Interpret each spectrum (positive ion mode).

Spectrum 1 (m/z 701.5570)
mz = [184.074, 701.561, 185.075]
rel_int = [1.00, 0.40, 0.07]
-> SM 34:2;O2, C39H77N2O6P, [M+H]+; sphingomyelin by its class-specific fragments. Observed at 566 s.
Annotated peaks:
- m/z 701.561 C39H78N2O6P+ (precursor)
- m/z 184.074 C5H15NO4P+

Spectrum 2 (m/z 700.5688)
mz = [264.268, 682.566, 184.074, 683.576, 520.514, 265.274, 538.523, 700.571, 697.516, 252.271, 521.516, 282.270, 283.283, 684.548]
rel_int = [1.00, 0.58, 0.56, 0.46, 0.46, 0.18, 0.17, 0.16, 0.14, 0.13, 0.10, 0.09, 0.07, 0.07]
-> Fragments are those of a hexosylceramide. Mass fits HexCer 18:1;O2/16:0, C40H77NO8, as [M+H]+. Double-bond positions are not determined. Observed at 646 s.
Annotated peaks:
- m/z 700.571 C40H78NO8+ (precursor)
- m/z 682.566 C40H76NO7+ loss of H2O
- m/z 538.523 C34H68NO3+ loss of C6H10O5
- m/z 264.268 C18H34N+

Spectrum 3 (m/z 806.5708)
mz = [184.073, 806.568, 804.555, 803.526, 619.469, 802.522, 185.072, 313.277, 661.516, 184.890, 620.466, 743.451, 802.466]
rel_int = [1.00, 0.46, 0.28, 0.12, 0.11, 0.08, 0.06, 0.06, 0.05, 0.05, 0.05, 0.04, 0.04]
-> Lipid: PC 38:6 (C46H80NO8P, [M+H]+). Observed at 680 s.
Annotated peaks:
- m/z 806.568 C46H81NO8P+ (precursor)
- m/z 620.466 C33H67NO7P+ loss of C13H14O
- m/z 619.469 C34H68O7P+ loss of C12H13NO
- m/z 184.073 C5H15NO4P+

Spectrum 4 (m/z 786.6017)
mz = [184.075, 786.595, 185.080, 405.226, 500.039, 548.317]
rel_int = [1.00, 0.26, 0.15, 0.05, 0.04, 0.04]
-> Lipid: PC 36:2 (C44H84NO8P, [M+H]+). Observed at 578 s.

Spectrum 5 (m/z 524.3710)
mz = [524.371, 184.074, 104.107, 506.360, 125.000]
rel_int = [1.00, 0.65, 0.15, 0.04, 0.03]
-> Level 3: LPC 18:0 | C26H54NO7P | [M+H]+. Observed at 324 s.
Annotated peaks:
- m/z 524.371 C26H55NO7P+ (precursor)
- m/z 506.360 C26H53NO6P+ loss of H2O
- m/z 184.074 C5H15NO4P+
- m/z 125.000 C2H6O4P+
- m/z 104.107 C5H14NO+

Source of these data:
Source: Mus musculus
MS platform: maXis
Run details: health: autism spectrum disorder model
Study: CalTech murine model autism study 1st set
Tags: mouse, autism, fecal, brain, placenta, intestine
